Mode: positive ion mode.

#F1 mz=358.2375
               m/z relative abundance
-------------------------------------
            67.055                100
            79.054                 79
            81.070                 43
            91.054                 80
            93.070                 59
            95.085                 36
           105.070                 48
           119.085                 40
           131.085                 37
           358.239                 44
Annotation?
The ion is C22H32NO3+. Observed at 4.4 min.
Peak assignments: 67.055 C5H7+ | 79.054 C6H7+ | 81.070 C6H9+ | 91.054 C7H7+ | 93.070 C7H9+ | 95.085 C7H11+ | 105.070 C8H9+ | 119.085 C9H11+ | 131.085 C10H11+ | 358.239 C22H32NO3+ (precursor)

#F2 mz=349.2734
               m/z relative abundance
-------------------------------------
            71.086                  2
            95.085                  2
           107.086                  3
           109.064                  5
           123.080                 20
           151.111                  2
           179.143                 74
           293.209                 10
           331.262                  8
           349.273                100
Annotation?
The ion is C22H37O3+. Observed at 4.8 min.
Peak assignments: 109.064 C7H9O+ | 123.080 C8H11O+ | 179.143 C12H19O+ | 331.262 C22H35O2+ loss of H2O | 349.273 C22H37O3+ (precursor)

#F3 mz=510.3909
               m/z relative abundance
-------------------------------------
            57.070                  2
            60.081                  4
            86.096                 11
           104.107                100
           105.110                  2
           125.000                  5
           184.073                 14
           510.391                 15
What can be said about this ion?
C26H56NO6P, seen as [M+H]+: LPC O-18:0. Observed at 4.9 min.
Peak assignments: 57.070 C4H9+ | 60.081 C3H10N+ | 86.096 C5H12N+ | 104.107 C5H14NO+ | 125.000 C2H6O4P+ | 184.073 C5H15NO4P+ | 510.391 C26H57NO6P+ (precursor)

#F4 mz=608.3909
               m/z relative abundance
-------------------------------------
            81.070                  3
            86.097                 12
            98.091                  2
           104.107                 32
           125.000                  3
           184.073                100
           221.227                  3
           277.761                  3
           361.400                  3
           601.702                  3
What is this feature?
The ion is C30H59NO9P+. Observed at 4.6 min.
Peak assignments: 86.097 C5H12N+ | 104.107 C5H14NO+ | 184.073 C5H15NO4P+

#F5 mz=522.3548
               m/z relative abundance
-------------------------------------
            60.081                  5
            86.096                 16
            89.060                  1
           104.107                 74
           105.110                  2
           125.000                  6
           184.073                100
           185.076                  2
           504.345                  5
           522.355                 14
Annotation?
Lipid: LPC 18:1 (C26H52NO7P, [M+H]+). Observed at 4.5 min.
Peak assignments: 60.081 C3H10N+ | 86.096 C5H12N+ | 104.107 C5H14NO+ | 125.000 C2H6O4P+ | 184.073 C5H15NO4P+ | 504.345 C26H51NO6P+ loss of H2O | 522.355 C26H53NO7P+ (precursor)

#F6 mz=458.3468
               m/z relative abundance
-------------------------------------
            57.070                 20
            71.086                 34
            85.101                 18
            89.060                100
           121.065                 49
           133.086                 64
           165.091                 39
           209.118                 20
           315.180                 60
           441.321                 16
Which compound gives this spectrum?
The ion is C25H48NO6+. Observed at 4.8 min.
Peak assignments: 57.070 C4H9+ | 71.086 C5H11+ | 85.101 C6H13+ | 121.065 C8H9O+ | 165.091 C10H13O2+ | 209.118 C12H17O3+ | 315.180 C16H27O6+ | 441.321 C25H45O6+ loss of NH3

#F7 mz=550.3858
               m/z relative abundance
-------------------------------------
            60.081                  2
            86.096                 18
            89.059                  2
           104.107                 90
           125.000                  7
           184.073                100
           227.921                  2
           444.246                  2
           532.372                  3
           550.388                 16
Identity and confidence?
LPC 20:1, C28H56NO7P, [M+H]+; lysophosphatidylcholine by its class-specific fragments. Observed at 4.9 min.
Peak assignments: 86.096 C5H12N+ | 104.107 C5H14NO+ | 125.000 C2H6O4P+ | 184.073 C5H15NO4P+ | 550.388 C28H57NO7P+ (precursor)

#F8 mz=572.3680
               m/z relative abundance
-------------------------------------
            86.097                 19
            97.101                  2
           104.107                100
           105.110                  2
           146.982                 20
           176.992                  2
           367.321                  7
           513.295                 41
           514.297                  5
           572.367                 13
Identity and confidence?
Ion C28H56NNaO7P+, likely [M+Na]+ of C28H56NO7P; structure open. Observed at 4.8 min.
Peak assignments: 86.097 C5H12N+ | 104.107 C5H14NO+ | 146.982 C2H5NaO4P+ | 367.321 C23H43O3+ | 513.295 C25H47NaO7P+ loss of C3H9N | 572.367 C28H56NNaO7P+ (precursor)

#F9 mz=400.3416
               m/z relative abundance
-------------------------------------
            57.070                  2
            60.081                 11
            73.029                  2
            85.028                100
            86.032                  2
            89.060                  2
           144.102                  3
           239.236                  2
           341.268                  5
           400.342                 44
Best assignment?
The ion is C23H46NO4+. Likely class: Fatty Acyls. Observed at 4.6 min.
Peak assignments: 60.081 C3H10N+ | 85.028 C4H5O2+ | 341.268 C20H37O4+ loss of C3H9N | 400.342 C23H46NO4+ (precursor)

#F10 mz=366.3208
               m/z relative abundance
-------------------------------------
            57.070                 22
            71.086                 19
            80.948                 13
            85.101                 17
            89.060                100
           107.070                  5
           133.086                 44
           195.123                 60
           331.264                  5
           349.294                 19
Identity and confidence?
Ion C19H44NO5+, likely [M+NH4]+ of C19H40O5; structure open. Observed at 4.7 min.
Peak assignments: 57.070 C4H9+ | 71.086 C5H11+ | 85.101 C6H13+ | 107.070 C4H11O3+ | 195.123 C8H19O5+ | 349.294 C19H41O5+ loss of NH3
Possible structures for C19H40O5 [M+NH4]+ (probability): 0.50 2-[2-[2-(2-undecoxyethoxy)ethoxy]ethoxy]ethanol, CCCCCCCCCCCOCCOCCOCCOCCO | 0.04 2-[2-[2-[2-(9-methyldecoxy)ethoxy]ethoxy]ethoxy]ethanol, CC(C)CCCCCCCCOCCOCCOCCOCCO | 0.46 something else

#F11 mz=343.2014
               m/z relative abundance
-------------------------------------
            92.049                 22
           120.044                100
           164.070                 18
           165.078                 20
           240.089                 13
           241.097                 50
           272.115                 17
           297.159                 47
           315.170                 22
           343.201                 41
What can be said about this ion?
Ion C20H27N2O3+, likely [M+H]+ of C20H26N2O3; structure open. Observed at 4.5 min.
Peak assignments: 92.049 C6H6N+ | 120.044 C7H6NO+ | 164.070 C9H10NO2+ | 165.078 C9H11NO2+• | 240.089 C14H12N2O2+• | 241.097 C14H13N2O2+ | 272.115 C15H16N2O3+• | 297.159 C18H21N2O2+ loss of C2H6O | 315.170 C18H23N2O3+ loss of C2H4 | 343.201 C20H27N2O3+ (precursor)

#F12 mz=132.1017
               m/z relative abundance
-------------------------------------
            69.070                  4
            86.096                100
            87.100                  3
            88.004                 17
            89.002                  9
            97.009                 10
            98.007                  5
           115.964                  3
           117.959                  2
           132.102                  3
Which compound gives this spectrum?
Ion C6H14NO2+, likely [M+H]+ of C6H13NO2; structure open. Likely class: Carboxylic acids and derivatives. Observed at 4.5 min.
Peak assignments: 69.070 C5H9+ loss of CH5NO2 | 86.096 C5H12N+ loss of CH2O2 | 132.102 C6H14NO2+ (precursor)
Possible structures for C6H13NO2 [M+H]+ (probability): 0.13 Leucine, CC(C)CC(N)C(=O)O | 0.06 Isoleucine, CCC(C)C(N)C(=O)O | 0.04 Norleucine, CCCCC(N)C(=O)O | 0.77 something else

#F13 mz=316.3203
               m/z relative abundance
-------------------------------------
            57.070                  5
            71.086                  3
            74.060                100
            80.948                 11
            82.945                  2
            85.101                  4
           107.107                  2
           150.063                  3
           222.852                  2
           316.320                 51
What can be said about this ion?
Ion C19H42NO2+, likely [M+H]+ of C19H41NO2; structure open. Observed at 4.6 min.
Peak assignments: 57.070 C4H9+ | 74.060 C3H8NO+ | 316.320 C19H42NO2+ (precursor)

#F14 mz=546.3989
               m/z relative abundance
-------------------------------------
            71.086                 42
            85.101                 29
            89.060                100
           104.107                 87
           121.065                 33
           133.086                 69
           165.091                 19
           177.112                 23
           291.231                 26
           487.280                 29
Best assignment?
The ion is C29H56NO8+. Observed at 4.8 min.
Peak assignments: 71.086 C5H11+ | 85.101 C6H13+ | 121.065 C8H9O+ | 165.091 C10H13O2+ | 291.231 C19H31O2+

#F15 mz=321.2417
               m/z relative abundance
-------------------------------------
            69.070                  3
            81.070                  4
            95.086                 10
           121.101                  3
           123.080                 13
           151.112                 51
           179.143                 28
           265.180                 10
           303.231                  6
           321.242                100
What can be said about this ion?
The ion is C20H33O3+. Observed at 5.1 min.
Peak assignments: 69.070 C5H9+ | 81.070 C6H9+ | 95.086 C7H11+ | 121.101 C9H13+ | 123.080 C8H11O+ | 151.112 C10H15O+ | 179.143 C12H19O+ | 265.180 C16H25O3+ loss of C4H8 | 303.231 C20H31O2+ loss of H2O | 321.242 C20H33O3+ (precursor)

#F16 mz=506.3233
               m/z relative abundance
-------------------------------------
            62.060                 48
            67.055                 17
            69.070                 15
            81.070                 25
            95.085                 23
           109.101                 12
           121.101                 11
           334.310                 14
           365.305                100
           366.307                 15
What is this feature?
Fragments are those of a lysophosphatidylethanolamine. Mass fits LPE 20:2, C25H48NO7P, as [M+H]+. Observed at 4.5 min.
Peak assignments: 62.060 C2H8NO+ | 67.055 C5H7+ | 69.070 C5H9+ | 81.070 C6H9+ | 95.085 C7H11+ | 109.101 C8H13+ | 121.101 C9H13+ | 334.310 C22H40NO+ | 365.305 C23H41O3+

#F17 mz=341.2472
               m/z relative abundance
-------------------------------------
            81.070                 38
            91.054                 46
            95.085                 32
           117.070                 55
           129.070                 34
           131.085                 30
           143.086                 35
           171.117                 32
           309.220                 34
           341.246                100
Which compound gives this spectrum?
The ion is C23H33O2+. Observed at 5.0 min.
Peak assignments: 81.070 C6H9+ | 91.054 C7H7+ | 95.085 C7H11+ | 117.070 C9H9+ | 129.070 C10H9+ | 131.085 C10H11+ | 143.086 C11H11+ | 171.117 C13H15+ | 309.220 C22H29O+ loss of CH4O | 341.246 C23H33O2+ (precursor)

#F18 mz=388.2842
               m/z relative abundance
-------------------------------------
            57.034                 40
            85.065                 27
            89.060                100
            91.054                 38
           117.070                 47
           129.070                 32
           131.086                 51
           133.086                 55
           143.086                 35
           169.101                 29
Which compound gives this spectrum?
The ion is C24H38NO3+. Observed at 4.5 min.
Peak assignments: 57.034 C3H5O+ | 85.065 C5H9O+ | 91.054 C7H7+ | 117.070 C9H9+ | 129.070 C10H9+ | 131.086 C10H11+ | 143.086 C11H11+ | 169.101 C13H13+

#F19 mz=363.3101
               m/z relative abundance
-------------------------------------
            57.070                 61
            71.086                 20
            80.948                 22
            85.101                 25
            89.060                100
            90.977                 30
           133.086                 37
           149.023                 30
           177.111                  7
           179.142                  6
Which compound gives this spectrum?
Level 3: C20H42O5 | [M+H]+ | 3,6,9,12-Tetraoxatetracosan-1-ol or isomer | CCCCCCCCCCCCOCCOCCOCCOCCO Chain, branch and double-bond positions are not determined. Observed at 5.0 min.
Peak assignments: 57.070 C4H9+ | 71.086 C5H11+ | 85.101 C6H13+

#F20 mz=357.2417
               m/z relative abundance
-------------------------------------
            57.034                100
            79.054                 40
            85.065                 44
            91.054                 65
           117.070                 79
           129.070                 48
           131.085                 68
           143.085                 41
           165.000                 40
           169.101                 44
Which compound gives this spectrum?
The ion is C23H33O3+. Observed at 5.1 min.
Peak assignments: 57.034 C3H5O+ | 79.054 C6H7+ | 85.065 C5H9O+ | 91.054 C7H7+ | 117.070 C9H9+ | 129.070 C10H9+ | 131.085 C10H11+ | 143.085 C11H11+ | 169.101 C13H13+

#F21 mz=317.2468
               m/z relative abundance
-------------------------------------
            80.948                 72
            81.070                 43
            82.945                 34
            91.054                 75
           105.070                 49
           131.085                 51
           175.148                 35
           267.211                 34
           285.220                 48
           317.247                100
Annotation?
The ion is C21H33O2+. Observed at 5.1 min.
Peak assignments: 81.070 C6H9+ | 91.054 C7H7+ | 105.070 C8H9+ | 131.085 C10H11+ | 175.148 C13H19+ | 267.211 C20H27+ loss of CH6O2 | 285.220 C20H29O+ loss of CH4O | 317.247 C21H33O2+ (precursor)

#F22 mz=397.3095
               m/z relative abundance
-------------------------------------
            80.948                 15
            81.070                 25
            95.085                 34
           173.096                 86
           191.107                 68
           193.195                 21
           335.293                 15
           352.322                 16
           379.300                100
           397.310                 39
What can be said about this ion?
The ion is C27H41O2+. Observed at 5.2 min.
Peak assignments: 81.070 C6H9+ | 95.085 C7H11+ | 173.096 C12H13O+ | 191.107 C12H15O2+ | 193.195 C14H25+ | 379.300 C27H39O+ loss of H2O | 397.310 C27H41O2+ (precursor)

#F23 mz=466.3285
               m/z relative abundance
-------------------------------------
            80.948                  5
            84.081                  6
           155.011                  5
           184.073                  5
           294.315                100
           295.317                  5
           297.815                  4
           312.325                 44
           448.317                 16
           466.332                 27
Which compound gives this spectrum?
Ion C23H49NO6P+, likely [M+H]+ of C23H48NO6P; structure open. Likely class: Glycerophospholipids. Observed at 4.8 min.
Peak assignments: 84.081 C5H10N+ | 155.011 C3H8O5P+ | 184.073 C5H15NO4P+ | 294.315 C20H40N+ | 312.325 C20H42NO+ | 448.317 C23H47NO5P+ loss of H2O | 466.332 C23H49NO6P+ (precursor)

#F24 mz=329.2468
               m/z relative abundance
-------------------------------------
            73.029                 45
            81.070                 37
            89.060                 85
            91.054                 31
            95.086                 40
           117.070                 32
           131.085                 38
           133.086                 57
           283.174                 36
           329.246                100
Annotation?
The ion is C22H33O2+. Observed at 4.6 min.
Peak assignments: 73.029 C3H5O2+ | 81.070 C6H9+ | 91.054 C7H7+ | 95.086 C7H11+ | 117.070 C9H9+ | 131.085 C10H11+ | 329.246 C22H33O2+ (precursor)

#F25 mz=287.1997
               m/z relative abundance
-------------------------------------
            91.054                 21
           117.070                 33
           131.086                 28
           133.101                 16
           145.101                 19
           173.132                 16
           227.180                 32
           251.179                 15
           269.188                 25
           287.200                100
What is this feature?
The ion is C19H27O2+. Observed at 4.9 min.
Peak assignments: 91.054 C7H7+ | 117.070 C9H9+ | 131.086 C10H11+ | 133.101 C10H13+ | 145.101 C11H13+ | 173.132 C13H17+ | 227.180 C17H23+ loss of C2H4O2 | 251.179 C19H23+ loss of 2 H2O | 287.200 C19H27O2+ (precursor)

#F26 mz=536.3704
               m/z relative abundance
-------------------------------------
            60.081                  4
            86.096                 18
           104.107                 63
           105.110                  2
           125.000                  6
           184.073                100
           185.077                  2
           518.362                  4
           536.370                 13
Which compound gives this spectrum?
Level 3: LPC 19:1 | C27H54NO7P | [M+H]+. Observed at 4.6 min.
Peak assignments: 60.081 C3H10N+ | 86.096 C5H12N+ | 104.107 C5H14NO+ | 125.000 C2H6O4P+ | 184.073 C5H15NO4P+ | 536.370 C27H55NO7P+ (precursor)

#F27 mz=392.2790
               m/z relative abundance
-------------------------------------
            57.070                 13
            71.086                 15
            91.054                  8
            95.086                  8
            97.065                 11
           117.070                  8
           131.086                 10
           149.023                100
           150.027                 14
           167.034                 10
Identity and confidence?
The ion is C23H38NO4+. Observed at 4.6 min.
Peak assignments: 57.070 C4H9+ | 71.086 C5H11+ | 91.054 C7H7+ | 95.086 C7H11+ | 97.065 C6H9O+ | 117.070 C9H9+ | 131.086 C10H11+ | 149.023 C8H5O3+ | 167.034 C8H7O4+

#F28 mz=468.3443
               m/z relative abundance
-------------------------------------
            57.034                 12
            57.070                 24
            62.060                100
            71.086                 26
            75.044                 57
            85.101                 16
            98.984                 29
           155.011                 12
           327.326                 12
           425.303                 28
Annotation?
The ion is C23H51NO6P+. Observed at 4.8 min.
Peak assignments: 57.034 C3H5O+ | 57.070 C4H9+ | 62.060 C2H8NO+ | 71.086 C5H11+ | 75.044 C3H7O2+ | 85.101 C6H13+ | 98.984 H4O4P+ | 155.011 C3H8O5P+ | 327.326 C21H43O2+ | 425.303 C21H46O6P+ loss of C2H5N

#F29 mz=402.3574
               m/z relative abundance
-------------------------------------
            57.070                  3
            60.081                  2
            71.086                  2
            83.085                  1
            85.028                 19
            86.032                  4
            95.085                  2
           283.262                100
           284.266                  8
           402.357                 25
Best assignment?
The ion is C23H48NO4+. Observed at 4.6 min.
Peak assignments: 85.028 C4H5O2+ | 283.262 C18H35O2+ | 402.357 C23H48NO4+ (precursor)

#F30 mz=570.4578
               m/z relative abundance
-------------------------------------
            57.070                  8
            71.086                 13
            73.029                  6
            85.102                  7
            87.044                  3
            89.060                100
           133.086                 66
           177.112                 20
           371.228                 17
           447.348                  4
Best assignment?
Ion C29H64NO9+, likely [M+NH4]+ of C29H60O9; structure open. Likely class: Organooxygen compounds. Observed at 5.1 min.
Peak assignments: 57.070 C4H9+ | 71.086 C5H11+ | 73.029 C3H5O2+ | 85.102 C6H13+ | 89.060 C4H9O2+ | 133.086 C6H13O3+ | 177.112 C8H17O4+ | 371.228 C16H35O9+
Possible structures for C29H60O9 [M+NH4]+ (probability): 0.26 CCCCCCCCCCCC(C)OCCOCCOCCOCCOCCOCCOCCOCCO | 0.14 CCCCCCCCCCCCCOCCOCCOCCOCCOCCOCCOCCOCCO | 0.04 CCCCCCCCCCC(CC)OCCOCCOCCOCCOCCOCCOCCOCCO (in silico) | 0.03 CCCCCCC(CCCCCC)OCCOCCOCCOCCOCCOCCOCCOCCO (in silico) | 0.53 something else

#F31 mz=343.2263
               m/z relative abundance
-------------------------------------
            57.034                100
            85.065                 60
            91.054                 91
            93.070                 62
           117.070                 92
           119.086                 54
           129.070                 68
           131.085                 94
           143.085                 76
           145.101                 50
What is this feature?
The ion is C22H31O3+. Observed at 4.5 min.
Peak assignments: 57.034 C3H5O+ | 85.065 C5H9O+ | 91.054 C7H7+ | 93.070 C7H9+ | 117.070 C9H9+ | 119.086 C9H11+ | 129.070 C10H9+ | 131.085 C10H11+ | 143.085 C11H11+ | 145.101 C11H13+

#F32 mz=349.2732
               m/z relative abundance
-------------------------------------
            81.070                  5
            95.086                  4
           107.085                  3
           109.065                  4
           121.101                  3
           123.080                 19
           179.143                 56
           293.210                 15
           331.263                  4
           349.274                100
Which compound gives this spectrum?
Ion C22H37O3+, likely [M+H]+ of C22H36O3; structure open. Observed at 4.4 min.
Peak assignments: 81.070 C6H9+ | 95.086 C7H11+ | 107.085 C8H11+ | 109.065 C7H9O+ | 121.101 C9H13+ | 123.080 C8H11O+ | 179.143 C12H19O+ | 293.210 C18H29O3+ loss of C4H8 | 331.263 C22H35O2+ loss of H2O | 349.274 C22H37O3+ (precursor)
Possible structures for C22H36O3 [M+H]+ (probability): 0.38 12,15-Epoxy-13,14-dimethyleicosa-10,12,14-trienoic acid, CCCCCc1oc(C=CCCCCCCCCC(=O)O)c(C)c1C | 0.62 something else

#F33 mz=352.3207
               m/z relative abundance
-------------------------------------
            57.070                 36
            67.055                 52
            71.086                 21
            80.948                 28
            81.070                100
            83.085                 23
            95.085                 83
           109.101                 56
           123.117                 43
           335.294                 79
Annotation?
The ion is C22H42NO2+. Observed at 5.1 min.
Peak assignments: 57.070 C4H9+ | 67.055 C5H7+ | 71.086 C5H11+ | 81.070 C6H9+ | 83.085 C6H11+ | 95.085 C7H11+ | 109.101 C8H13+ | 123.117 C9H15+ | 335.294 C22H39O2+ loss of NH3

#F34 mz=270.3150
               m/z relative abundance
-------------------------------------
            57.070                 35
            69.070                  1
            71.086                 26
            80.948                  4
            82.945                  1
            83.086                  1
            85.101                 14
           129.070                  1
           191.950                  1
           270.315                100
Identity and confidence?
The ion is C18H40N+. Likely class: Organonitrogen compounds. Observed at 5.0 min.
Peak assignments: 57.070 C4H9+ | 71.086 C5H11+ | 85.101 C6H13+ | 270.315 C18H40N+ (precursor)

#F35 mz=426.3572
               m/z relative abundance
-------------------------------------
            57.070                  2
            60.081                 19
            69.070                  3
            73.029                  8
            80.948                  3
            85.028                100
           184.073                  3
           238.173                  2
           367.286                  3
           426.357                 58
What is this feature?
acylcarnitine; CAR 18:1; C25H47NO4; [M+H]+. Observed at 4.7 min.
Peak assignments: 60.081 C3H10N+ | 73.029 C3H5O2+ | 85.028 C4H5O2+ | 426.357 C25H48NO4+ (precursor)

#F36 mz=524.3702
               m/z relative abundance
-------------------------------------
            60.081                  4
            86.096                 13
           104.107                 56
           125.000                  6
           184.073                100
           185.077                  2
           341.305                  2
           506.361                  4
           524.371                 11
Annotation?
[M+H]+ of LPC 18:0, C26H54NO7P (rule-based lipid annotation). Observed at 4.7 min.
Peak assignments: 86.096 C5H12N+ | 104.107 C5H14NO+ | 125.000 C2H6O4P+ | 184.073 C5H15NO4P+ | 506.361 C26H53NO6P+ loss of H2O | 524.371 C26H55NO7P+ (precursor)

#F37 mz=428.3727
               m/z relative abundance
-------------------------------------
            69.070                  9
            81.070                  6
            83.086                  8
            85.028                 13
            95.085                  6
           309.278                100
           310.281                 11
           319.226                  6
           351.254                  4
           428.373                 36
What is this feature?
The ion is C25H50NO4+. Observed at 4.7 min.
Peak assignments: 69.070 C5H9+ | 81.070 C6H9+ | 83.086 C6H11+ | 85.028 C4H5O2+ | 95.085 C7H11+ | 309.278 C20H37O2+ | 428.373 C25H50NO4+ (precursor)
Possible structures for C25H50NO4 [M]+ (probability): 0.21 CCCCCCCCC=CCCCCCCCC(=O)OCC[N+](C)(CCO)CCO | 0.04 CCCCCCCCC=CCCCCCCCC(=O)OCC[N+](C)(C)CC(O)CO | 0.75 something else

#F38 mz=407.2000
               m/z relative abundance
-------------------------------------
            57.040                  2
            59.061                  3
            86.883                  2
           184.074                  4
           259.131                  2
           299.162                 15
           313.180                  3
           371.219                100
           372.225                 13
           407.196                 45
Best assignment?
Not annotated. Observed at 4.5 min.

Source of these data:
Source given for the study: environmental samples
MS platform: Q Exactive
Preparation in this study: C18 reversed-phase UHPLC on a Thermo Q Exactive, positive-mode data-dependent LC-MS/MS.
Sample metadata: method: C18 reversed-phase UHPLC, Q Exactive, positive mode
Data set: EMP 500 Metabolomics
Keywords: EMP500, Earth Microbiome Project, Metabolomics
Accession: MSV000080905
